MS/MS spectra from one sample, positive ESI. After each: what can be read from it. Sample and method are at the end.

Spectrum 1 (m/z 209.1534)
s over 50%:
55.055 [C4H7+], 83.050 [C5H7O+], 167.143 [C11H19O+]
m 15 to 50%:
83.086 [C6H11+], 95.050 [C6H7O+], 107.086 [C8H11+], 109.065 [C7H9O+], 109.102 [C8H13+], 151.112 [C10H15O+], 209.153 [C13H21O2+ (precursor)]
Interpretation: The ion is C13H21O2+. Collision energy 27.5.

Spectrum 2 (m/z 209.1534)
s over 50%:
55.055 [C4H7+], 83.050 [C5H7O+], 95.050 [C6H7O+], 149.060, 151.112 [C10H15O+], 167.143 [C11H19O+]
m 15 to 50%:
106.042 [C7H6O+•], 121.065 [C8H9O+], 177.055, 209.153 [C13H21O2+ (precursor)]
Interpretation: The ion is C13H21O2+. Collision energy 27.5.

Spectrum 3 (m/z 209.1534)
s over 50%:
83.050 [C5H7O+], 95.050 [C6H7O+], 109.065 [C7H9O+]
m 15 to 50%:
55.055 [C4H7+], 97.065 [C6H9O+], 107.086 [C8H11+], 121.101 [C9H13+], 153.091 [C9H13O2+], 167.143 [C11H19O+], 209.154 [C13H21O2+ (precursor)]
Interpretation: The ion is C13H21O2+. Collision energy 27.5.

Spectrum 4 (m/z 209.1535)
s over 50%:
109.065 [C7H9O+]
m 15 to 50%:
135.080 [C9H11O+], 191.143 [C13H19O+]
w up to 15%:
91.055 [C7H7+], 93.070 [C7H9+], 95.050 [C6H7O+], 107.086 [C8H11+], 109.101 [C8H13+], 123.081 [C8H11O+], 209.153 [C13H21O2+ (precursor)]
Interpretation: The ion is C13H21O2+. Collision energy 27.5.

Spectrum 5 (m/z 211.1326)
s over 50%:
81.034 [C5H5O+], 83.050 [C5H7O+]
m 15 to 50%:
55.055 [C4H7+], 67.055 [C5H7+], 79.055 [C6H7+], 81.070 [C6H9+], 83.086 [C6H11+], 91.055 [C7H7+], 95.050 [C6H7O+], 193.122 [C12H17O2+]
Interpretation: The ion is C12H19O3+. Collision energy 27.5.
Chance of each structure for C12H18O3 [M+H]+: 2-furan-octanoic acid, O=C(O)CCCCCCCc1ccco1 (0.47) | none of these (0.53)

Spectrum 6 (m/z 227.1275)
s over 50%:
95.086 [C7H11+], 135.117 [C10H15+], 163.112 [C11H15O+], 227.127 [C12H19O4+ (precursor)]
m 15 to 50%:
55.055 [C4H7+], 79.055 [C6H7+], 81.071 [C6H9+], 93.070 [C7H9+], 107.086 [C8H11+], 145.101 [C11H13+]
Interpretation: Ion C12H19O4+, likely [M+H]+ of C12H18O4; structure open. Collision energy 27.5.

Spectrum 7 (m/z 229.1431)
s over 50%:
67.055 [C5H7+], 109.101 [C8H13+]
m 15 to 50%:
57.034 [C3H5O+], 173.117 [C9H17O3+], 229.143 [C12H21O4+ (precursor)]
w up to 15%:
55.055 [C4H7+], 81.070 [C6H9+], 91.055 [C7H7+], 119.086 [C9H11+], 183.116
Interpretation: Ion C12H21O4+, likely [M+H]+ of C12H20O4; structure open. Collision energy 27.5.

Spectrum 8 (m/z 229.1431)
s over 50%:
67.055 [C5H7+], 109.101 [C8H13+]
m 15 to 50%:
57.034 [C3H5O+], 173.117 [C9H17O3+], 229.142 [C12H21O4+ (precursor)]
w up to 15%:
55.055 [C4H7+], 81.071 [C6H9+], 83.086 [C6H11+], 95.086 [C7H11+], 119.086 [C9H11+]
Interpretation: Ion C12H21O4+, likely [M+H]+ of C12H20O4; structure open. Collision energy 27.5.

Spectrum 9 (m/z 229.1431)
s over 50%:
67.055 [C5H7+], 109.101 [C8H13+]
m 15 to 50%:
57.034 [C3H5O+], 81.070 [C6H9+], 173.117 [C9H17O3+], 183.116, 229.143 [C12H21O4+ (precursor)]
w up to 15%:
55.055 [C4H7+], 83.086 [C6H11+], 119.086 [C9H11+]
Interpretation: Ion C12H21O4+, likely [M+H]+ of C12H20O4; structure open. Collision energy 27.5.

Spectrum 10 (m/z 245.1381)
s over 50%:
55.055 [C4H7+], 97.102 [C7H13+], 125.096 [C8H13O+], 189.112 [C9H17O4+], 245.138 [C12H21O5+ (precursor)]
m 15 to 50%:
57.034 [C3H5O+], 67.055 [C5H7+], 79.055 [C6H7+], 83.086 [C6H11+], 107.086 [C8H11+]
Interpretation: The ion is C12H21O5+. Collision energy 27.5.

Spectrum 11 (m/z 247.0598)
s over 50%:
247.060 [C13H11O5+ (precursor)]
m 15 to 50%:
229.049 [C13H9O4+]
w up to 15%:
68.998 [C3HO2+], 111.008 [C5H3O3+], 145.065 [C10H9O+], 155.049 [C11H7O+], 163.039 [C9H7O3+], 173.060 [C11H9O2+], 183.044 [C12H7O2+], 201.055 [C12H9O3+]
Interpretation: Ion C13H11O5+, likely [M+H]+ of C13H10O5; structure open. Collision energy 27.5.
Chance of each structure for C13H10O5 [M+H]+: hispidin, O=c1cc(O)cc(C=Cc2ccc(O)c(O)c2)o1 (0.14) | 2-[(E)-2-(3,5-dihydroxyphenyl)ethenyl]-5-hydroxypyran-4-one, O=c1cc(C=Cc2cc(O)cc(O)c2)occ1O (0.06) | none of these (0.80)

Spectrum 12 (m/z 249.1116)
s over 50%:
249.112 [C14H17O4+ (precursor)]
m 15 to 50%:
161.059 [C10H9O2+], 231.101 [C14H15O3+]
w up to 15%:
105.070 [C8H9+], 133.065 [C9H9O+], 177.055 [C10H9O3+], 189.055 [C11H9O3+], 189.091 [C12H13O2+], 207.101 [C12H15O3+], 219.065 [C12H11O4+]
Interpretation: Ion C14H17O4+, likely [M+H]+ of C14H16O4; structure open. Collision energy 27.5.
Chance of each structure for C14H16O4 [M+H]+: C=C(C)C1Cc2c(cc(O)c(C(C)=O)c2OC)O1 (0.09) | Isoevodionol, COc1cc2c(c(O)c1C(C)=O)C=CC(C)(C)O2 (0.06) | Remirol, C=C(C)C1Cc2c(cc(OC)c(C(C)=O)c2O)O1 (0.05) | 1-(5-hydroxy-7-methoxy-2,2-dimethylchromen-8-yl)ethanone, COc1cc(O)c2c(c1C(C)=O)OC(C)(C)C=C2 (0.04) | none of these (0.76)

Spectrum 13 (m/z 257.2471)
s over 50%:
67.055 [C5H7+], 69.071 [C5H9+], 81.070 [C6H9+], 83.086 [C6H11+], 95.086 [C7H11+], 109.101 [C8H13+]
m 15 to 50%:
55.055 [C4H7+], 97.102 [C7H13+], 123.117 [C9H15+]
w up to 15%:
57.071 [C4H9+]
Interpretation: The ion is C16H33O2+. Collision energy 27.5.
Chance of each structure for C16H32O2 [M+H]+: 16-hydroxyhexadecan-2-one, CC(=O)CCCCCCCCCCCCCCO (0.09) | OCCCCCCC=CCCCCCCCCO (in silico) (0.08) | none of these (0.83)

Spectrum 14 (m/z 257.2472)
s over 50%:
67.055 [C5H7+], 69.071 [C5H9+], 81.070 [C6H9+], 95.086 [C7H11+]
m 15 to 50%:
55.055 [C4H7+], 83.086 [C6H11+], 97.102 [C7H13+], 109.101 [C8H13+], 123.117 [C9H15+]
w up to 15%:
57.071 [C4H9+]
Interpretation: The ion is C16H33O2+. Collision energy 27.5.
Chance of each structure for C16H32O2 [M+H]+: 16-hydroxyhexadecan-2-one, CC(=O)CCCCCCCCCCCCCCO (0.09) | OCCCCCCC=CCCCCCCCCO (in silico) (0.08) | none of these (0.83)

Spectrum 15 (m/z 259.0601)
s over 50%:
259.060 [C14H11O5+ (precursor)]
m 15 to 50%:
185.060 [C12H9O2+]
w up to 15%:
121.029, 128.062, 129.070, 149.023 [C8H5O3+], 157.065, 213.054 [C13H9O3+], 231.065 [C13H11O4+], 241.048
Interpretation: Ion C14H11O5+, likely [M+H]+ of C14H10O5; structure open. Collision energy 27.5.
Chance of each structure for C14H10O5 [M+H]+: Alternariol, Cc1cc(O)cc2oc(=O)c3c(O)cc(O)cc3c12 (0.15) | Norrubrofusarin, Cc1cc(=O)c2c(O)c3c(O)cc(O)cc3cc2o1 (0.04) | none of these (0.81)

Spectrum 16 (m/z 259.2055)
s over 50%:
175.148 [C13H19+], 259.206 [C18H27O+ (precursor)]
m 15 to 50%:
69.071 [C5H9+], 105.070 [C8H9+], 119.086 [C9H11+], 133.101 [C10H13+], 145.101 [C11H13+], 159.117 [C12H15+], 161.132 [C12H17+], 201.164 [C15H21+]
Interpretation: The ion is C18H27O+. Class: Prenol lipids. Collision energy 27.5.

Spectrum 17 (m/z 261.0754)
s over 50%:
243.065 [C14H11O4+]
m 15 to 50%:
91.055 [C7H7+], 131.085 [C10H11+], 141.070 [C11H9+], 159.080 [C11H11O+], 187.075 [C12H11O2+], 215.070 [C13H11O3+], 261.075 [C14H13O5+ (precursor)]
w up to 15%:
115.054 [C9H7+], 135.044 [C8H7O2+]
Interpretation: Ion C14H13O5+, likely [M+H]+ of C14H12O5; structure open. Collision energy 27.5.
Chance of each structure for C14H12O5 [M+H]+: Lambertellol A, CC1=CC2(CC(=O)c3c(O)cccc3C2O)OC1=O (0.05) | OCc1ccc(-c2ccc(-c3ccc(CO)o3)o2)o1 (0.05) | none of these (0.90)

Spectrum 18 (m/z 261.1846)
s over 50%:
67.055 [C5H7+], 79.055 [C6H7+], 81.070 [C6H9+], 93.070 [C7H9+], 95.086 [C7H11+], 107.086 [C8H11+], 121.101 [C9H13+], 145.101 [C11H13+], 201.163 [C15H21+]
m 15 to 50%:
243.211
Interpretation: The ion is C17H25O2+. Collision energy 27.5.

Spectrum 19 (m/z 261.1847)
s over 50%:
107.086 [C8H11+], 145.101 [C11H13+], 201.164 [C15H21+]
m 15 to 50%:
81.070 [C6H9+], 95.086 [C7H11+], 105.070 [C8H9+], 119.086 [C9H11+], 131.086 [C10H11+], 159.117 [C12H15+], 173.132 [C13H17+]
Interpretation: The ion is C17H25O2+. Collision energy 27.5.

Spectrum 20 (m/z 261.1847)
s over 50%:
107.086 [C8H11+], 145.101 [C11H13+], 201.164 [C15H21+]
m 15 to 50%:
81.070 [C6H9+], 95.086 [C7H11+], 105.070 [C8H9+], 119.086 [C9H11+], 131.086 [C10H11+], 159.117 [C12H15+], 173.132 [C13H17+]
Interpretation: The ion is C17H25O2+. Collision energy 27.5.

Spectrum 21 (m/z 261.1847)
s over 50%:
107.086 [C8H11+], 145.101 [C11H13+], 201.163 [C15H21+]
m 15 to 50%:
81.070 [C6H9+], 93.070 [C7H9+], 95.086 [C7H11+], 119.086 [C9H11+], 131.085 [C10H11+], 159.117 [C12H15+], 173.132 [C13H17+]
Interpretation: The ion is C17H25O2+. Collision energy 27.5.

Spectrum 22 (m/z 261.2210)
s over 50%:
67.055 [C5H7+], 79.055 [C6H7+], 81.070 [C6H9+], 93.070 [C7H9+], 107.086 [C8H11+], 261.221 [C18H29O+ (precursor)]
m 15 to 50%:
95.086 [C7H11+], 121.101 [C9H13+], 135.117 [C10H15+], 243.211 [C18H27+]
Interpretation: The ion is C18H29O+. Collision energy 27.5.

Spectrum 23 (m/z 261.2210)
s over 50%:
79.055 [C6H7+], 81.070 [C6H9+], 93.070 [C7H9+], 107.086 [C8H11+], 261.221 [C18H29O+ (precursor)]
m 15 to 50%:
67.055 [C5H7+], 91.055 [C7H7+], 95.086 [C7H11+], 121.101 [C9H13+], 135.117 [C10H15+]
Interpretation: The ion is C18H29O+. Collision energy 27.5.

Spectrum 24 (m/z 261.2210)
s over 50%:
79.055 [C6H7+], 81.071 [C6H9+], 93.070 [C7H9+], 95.086 [C7H11+], 243.211 [C18H27+], 261.221 [C18H29O+ (precursor)]
m 15 to 50%:
67.055 [C5H7+], 91.055 [C7H7+], 107.086 [C8H11+], 131.086 [C10H11+]
Interpretation: The ion is C18H29O+. Collision energy 27.5.

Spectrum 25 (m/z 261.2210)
s over 50%:
79.055 [C6H7+], 81.070 [C6H9+], 93.070 [C7H9+], 107.086 [C8H11+], 121.101 [C9H13+], 261.221 [C18H29O+ (precursor)]
m 15 to 50%:
67.055 [C5H7+], 91.055 [C7H7+], 95.086 [C7H11+], 135.117 [C10H15+]
Interpretation: The ion is C18H29O+. Collision energy 27.5.

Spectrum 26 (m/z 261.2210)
s over 50%:
79.055 [C6H7+], 81.070 [C6H9+], 93.070 [C7H9+], 107.086 [C8H11+], 261.221 [C18H29O+ (precursor)]
m 15 to 50%:
67.055 [C5H7+], 95.086 [C7H11+], 121.101 [C9H13+], 135.117 [C10H15+], 243.210 [C18H27+]
Interpretation: The ion is C18H29O+. Collision energy 27.5.

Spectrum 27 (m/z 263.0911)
s over 50%:
217.086 [C13H13O3+], 263.091 [C14H15O5+ (precursor)]
m 15 to 50%:
81.034 [C5H5O+], 189.091 [C12H13O2+]
w up to 15%:
109.029 [C6H5O2+], 135.044 [C8H7O2+], 147.044 [C9H7O2+], 171.080 [C12H11O+], 175.039 [C10H7O3+], 199.075 [C13H11O2+]
Interpretation: The ion is C14H15O5+. Collision energy 27.5.

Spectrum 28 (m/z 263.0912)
s over 50%:
263.091 [C14H15O5+ (precursor)]
m 15 to 50%:
209.044 [C10H9O5+], 233.044 [C12H9O5+]
w up to 15%:
175.075 [C11H11O2+], 193.050 [C10H9O4+], 194.021 [C9H6O5+•], 205.050 [C11H9O4+], 220.073 [C12H12O4+•], 221.044 [C11H9O5+], 235.096 [C13H15O4+]
Interpretation: The ion is C14H15O5+. Collision energy 27.5.

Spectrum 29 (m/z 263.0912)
s over 50%:
263.091 [C14H15O5+ (precursor)]
m 15 to 50%:
189.055 [C11H9O3+], 203.070 [C12H11O3+], 207.065 [C11H11O4+], 209.044 [C10H9O5+], 233.044 [C12H9O5+], 245.117
w up to 15%:
105.070 [C8H9+], 175.076 [C11H11O2+], 193.049 [C10H9O4+]
Interpretation: The ion is C14H15O5+. Collision energy 27.5.

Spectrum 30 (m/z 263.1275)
s over 50%:
207.065 [C11H11O4+], 245.117 [C15H17O3+]
m 15 to 50%:
69.071 [C5H9+], 105.070 [C8H9+], 133.065 [C9H9O+], 161.059 [C10H9O2+], 189.054 [C11H9O3+]
w up to 15%:
177.054 [C10H9O3+], 195.081 [C14H11O+], 203.070 [C12H11O3+]
Interpretation: The ion is C15H19O4+. Collision energy 27.5.

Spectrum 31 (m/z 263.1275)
s over 50%:
263.128 [C15H19O4+ (precursor)]
m 15 to 50%:
123.044 [C7H7O2+], 203.106 [C13H15O2+], 231.101 [C14H15O3+], 233.080 [C13H13O4+], 235.133 [C14H19O3+]
w up to 15%:
95.050 [C6H7O+], 105.070 [C8H9+], 161.060 [C10H9O2+], 193.086 [C11H13O3+]
Interpretation: The ion is C15H19O4+. Collision energy 27.5.

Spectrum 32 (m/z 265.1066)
s over 50%:
235.060 [C12H11O5+], 265.107 [C14H17O5+ (precursor)]
m 15 to 50%:
217.049 [C12H9O4+], 247.096 [C14H15O4+], 250.083 [C13H14O5+•]
w up to 15%:
91.055 [C7H7+], 159.080 [C11H11O+], 163.038 [C9H7O3+], 193.049 [C10H9O4+], 205.085 [C12H13O3+]
Interpretation: The ion is C14H17O5+. Collision energy 27.5.

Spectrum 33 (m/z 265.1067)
s over 50%:
197.044 [C9H9O5+], 219.101 [C13H15O3+], 265.107 [C14H17O5+ (precursor)]
m 15 to 50%:
109.065 [C7H9O+], 149.023 [C8H5O3+], 151.039 [C8H7O3+], 177.055 [C10H9O3+], 179.034 [C9H7O4+], 217.086 [C13H13O3+], 247.096 [C14H15O4+]
Interpretation: The ion is C14H17O5+. Collision energy 27.5.

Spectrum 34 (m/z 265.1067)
s over 50%:
197.044 [C9H9O5+]
m 15 to 50%:
149.023 [C8H5O3+], 151.039 [C8H7O3+], 167.034 [C8H7O4+], 179.034 [C9H7O4+], 265.107 [C14H17O5+ (precursor)]
w up to 15%:
139.039 [C7H7O3+], 201.091 [C13H13O2+], 229.086 [C14H13O3+], 247.096 [C14H15O4+]
Interpretation: The ion is C14H17O5+. Collision energy 27.5.

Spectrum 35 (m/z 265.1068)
s over 50%:
193.049 [C10H9O4+]
m 15 to 50%:
265.107 [C14H17O5+ (precursor)]
w up to 15%:
67.055 [C5H7+], 79.055, 85.065, 95.050, 107.050 [C7H7O+], 135.044 [C8H7O2+], 163.039 [C9H7O3+], 181.049 [C9H9O4+]
Interpretation: The ion is C14H17O5+. Collision energy 27.5.

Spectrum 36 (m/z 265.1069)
s over 50%:
163.039 [C9H7O3+], 265.107 [C14H17O5+ (precursor)]
m 15 to 50%:
69.071 [C5H9+], 107.049 [C7H7O+], 135.044 [C8H7O2+], 191.034 [C10H7O4+], 209.044 [C10H9O5+], 219.101 [C13H15O3+], 247.096 [C14H15O4+]
w up to 15%:
179.034 [C9H7O4+]
Interpretation: The ion is C14H17O5+. Collision energy 27.5.

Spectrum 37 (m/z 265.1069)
s over 50%:
265.107 [C14H17O5+ (precursor)]
m 15 to 50%:
247.096 [C14H15O4+]
w up to 15%:
163.039 [C9H7O3+], 177.055 [C10H9O3+], 191.034 [C10H7O4+], 201.091 [C13H13O2+], 205.086 [C12H13O3+], 219.101 [C13H15O3+], 229.086 [C14H13O3+], 237.112 [C13H17O4+]
Interpretation: The ion is C14H17O5+. Collision energy 27.5.

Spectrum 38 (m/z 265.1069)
s over 50%:
217.086 [C13H13O3+], 265.107 [C14H17O5+ (precursor)]
m 15 to 50%:
81.071 [C6H9+], 109.065 [C7H9O+], 147.044 [C9H7O2+], 173.096 [C12H13O+], 219.101 [C13H15O3+], 247.097 [C14H15O4+]
w up to 15%:
105.070 [C8H9+], 201.091 [C13H13O2+]
Interpretation: The ion is C14H17O5+. Collision energy 27.5.

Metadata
Source given for the study: Cyperus rotundus
Acquired on: Q Exactive
Study: Reference metabolome of Cyperus rotundus, several tissues, redundant spectra removed
